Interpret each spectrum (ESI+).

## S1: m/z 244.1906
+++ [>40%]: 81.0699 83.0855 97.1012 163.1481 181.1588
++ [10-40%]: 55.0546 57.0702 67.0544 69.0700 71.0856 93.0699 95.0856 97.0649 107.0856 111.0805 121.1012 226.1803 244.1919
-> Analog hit: Brassylic acid | O=C(O)CCCCCCCCCCCC(=O)O | [M+H]+ | delta -0.9840 | +HN -O. (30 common, 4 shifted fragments) Formula C13H25NO3, [M+H]+. Likely change: O replaced by NH (such as acid to amide). Treat the relationship as a lead only. Elutes at 512 s.
Peak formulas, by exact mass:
  244.1919: precursor
  226.1803: C13H24NO2+ (loss of H2O)
  181.1588: C12H21O+ (loss of CH5NO2)
  163.1481: C12H19+ (loss of CH7NO3)
  111.0805: C7H11O+ (loss of C6H15NO2)
  107.0856: C8H11+ (loss of C5H15NO3)
  97.1012: C7H13+ (loss of C6H13NO3)
  97.0649: C6H9O+ (loss of C7H17NO2)
  95.0856: C7H11+ (loss of C6H15NO3)
  93.0699: C7H9+ (loss of C6H17NO3)
  83.0855: C6H11+ (loss of C7H15NO3)
  81.0699: C6H9+ (loss of C7H17NO3)
  71.0856: C5H11+ (loss of C8H15NO3)
  69.0700: C5H9+ (loss of C8H17NO3)
  67.0544: C5H7+ (loss of C8H19NO3)
  57.0702: C4H9+ (loss of C9H17NO3)
  55.0546: C4H7+ (loss of C9H19NO3)

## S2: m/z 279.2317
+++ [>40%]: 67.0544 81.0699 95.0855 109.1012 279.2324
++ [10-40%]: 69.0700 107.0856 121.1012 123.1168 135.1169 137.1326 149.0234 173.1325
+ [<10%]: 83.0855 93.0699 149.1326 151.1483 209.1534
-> Composition C18H31O2+; not identified further. Class: Fatty Acyls. Elutes at 513 s.
Peak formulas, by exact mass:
  279.2324: precursor
  209.1534: C13H21O2+ (loss of C5H10)
  151.1483: C11H19+ (loss of C7H12O2)
  149.1326: C11H17+ (loss of C7H14O2)
  137.1326: C10H17+ (loss of C8H14O2)
  135.1169: C10H15+ (loss of C8H16O2)
  123.1168: C9H15+ (loss of C9H16O2)
  109.1012: C8H13+ (loss of C10H18O2)
  107.0856: C8H11+ (loss of C10H20O2)
  95.0855: C7H11+ (loss of C11H20O2)
  93.0699: C7H9+ (loss of C11H22O2)
  83.0855: C6H11+ (loss of C12H20O2)
  81.0699: C6H9+ (loss of C12H22O2)
  69.0700: C5H9+
  67.0544: C5H7+

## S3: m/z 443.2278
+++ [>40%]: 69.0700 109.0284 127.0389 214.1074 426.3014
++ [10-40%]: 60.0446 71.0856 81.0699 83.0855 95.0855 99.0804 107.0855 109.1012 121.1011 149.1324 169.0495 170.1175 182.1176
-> Composition C22H35O9+; not identified further. Elutes at 513 s.
Peak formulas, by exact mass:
  169.0495: C8H9O4+
  149.1324: C11H17+
  127.0389: C6H7O3+
  109.1012: C8H13+
  109.0284: C6H5O2+
  107.0855: C8H11+
  99.0804: C6H11O+
  95.0855: C7H11+
  83.0855: C6H11+
  81.0699: C6H9+
  71.0856: C5H11+
  69.0700: C5H9+

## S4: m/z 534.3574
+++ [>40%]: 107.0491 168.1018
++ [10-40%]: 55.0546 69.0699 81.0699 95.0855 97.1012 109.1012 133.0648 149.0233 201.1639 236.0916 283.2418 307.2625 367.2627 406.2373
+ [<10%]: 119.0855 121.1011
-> The ion is best explained as C34H48NO4+. Elutes at 513 s.
Peak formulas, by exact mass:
  406.2373: C26H32NO3+ (loss of C8H16O)
  367.2627: C25H35O2+ (loss of C9H13NO2)
  307.2625: C20H35O2+
  283.2418: C21H31+
  236.0916: C12H14NO4+
  201.1639: C15H21+
  168.1018: C9H14NO2+
  149.0233: C8H5O3+
  133.0648: C9H9O+
  119.0855: C9H11+
  109.1012: C8H13+
  107.0491: C7H7O+
  97.1012: C7H13+
  95.0855: C7H11+
  81.0699: C6H9+
  69.0699: C5H9+
  55.0546: C4H7+

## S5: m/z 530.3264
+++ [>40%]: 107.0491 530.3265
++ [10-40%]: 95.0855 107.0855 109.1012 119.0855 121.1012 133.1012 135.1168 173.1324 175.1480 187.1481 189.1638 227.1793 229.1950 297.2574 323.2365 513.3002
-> Composition C34H44NO4+; not identified further. Elutes at 515 s.
Peak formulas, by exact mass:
  530.3265: precursor
  513.3002: C34H41O4+ (loss of NH3)
  323.2365: C23H31O+
  297.2574: C22H33+
  229.1950: C17H25+
  227.1793: C17H23+
  189.1638: C14H21+
  187.1481: C14H19+
  175.1480: C13H19+
  173.1324: C13H17+
  135.1168: C10H15+
  133.1012: C10H13+
  119.0855: C9H11+
  109.1012: C8H13+
  107.0855: C8H11+
  107.0491: C7H7O+
  95.0855: C7H11+

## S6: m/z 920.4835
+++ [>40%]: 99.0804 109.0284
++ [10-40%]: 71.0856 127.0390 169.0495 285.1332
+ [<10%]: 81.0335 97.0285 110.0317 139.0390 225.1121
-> C44H74NO19+; most likely C44H70O19 as [M+NH4]+. No structure assigned. Class: Saccharolipids. Elutes at 516 s.
Peak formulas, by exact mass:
  285.1332: C14H21O6+
  169.0495: C8H9O4+
  139.0390: C7H7O3+
  127.0390: C6H7O3+
  109.0284: C6H5O2+
  99.0804: C6H11O+
  97.0285: C5H5O2+
  81.0335: C5H5O+
  71.0856: C5H11+

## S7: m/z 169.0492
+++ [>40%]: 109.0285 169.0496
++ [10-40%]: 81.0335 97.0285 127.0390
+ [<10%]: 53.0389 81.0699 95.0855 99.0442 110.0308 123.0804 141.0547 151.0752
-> Composition C8H9O4+; not identified further. May be an in-source fragment. Elutes at 516 s.
Peak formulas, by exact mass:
  169.0496: precursor
  141.0547: C7H9O3+ (loss of CO)
  127.0390: C6H7O3+ (loss of C2H2O)
  109.0285: C6H5O2+ (loss of C2H4O2)
  97.0285: C5H5O2+ (loss of C3H4O2)
  81.0335: C5H5O+ (loss of C3H4O3)

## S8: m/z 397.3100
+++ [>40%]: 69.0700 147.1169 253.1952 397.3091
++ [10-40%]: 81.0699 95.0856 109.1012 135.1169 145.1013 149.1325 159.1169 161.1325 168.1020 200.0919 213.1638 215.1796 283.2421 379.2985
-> Composition C27H41O2+; not identified further. Elutes at 518 s.
Peak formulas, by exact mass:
  397.3091: precursor
  379.2985: C27H39O+ (loss of H2O)
  283.2421: C21H31+ (loss of C6H10O2)
  253.1952: C19H25+ (loss of C8H16O2)
  215.1796: C16H23+ (loss of C11H18O2)
  213.1638: C16H21+ (loss of C11H20O2)
  161.1325: C12H17+
  159.1169: C12H15+
  149.1325: C11H17+
  147.1169: C11H15+
  145.1013: C11H13+
  135.1169: C10H15+
  109.1012: C8H13+
  95.0856: C7H11+
  81.0699: C6H9+
  69.0700: C5H9+

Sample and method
Instrument: Q Exactive
Run type: pooled QC
Method: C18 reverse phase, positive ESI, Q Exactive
Study: Chemical and Genetic Fungal Diversity
Accession: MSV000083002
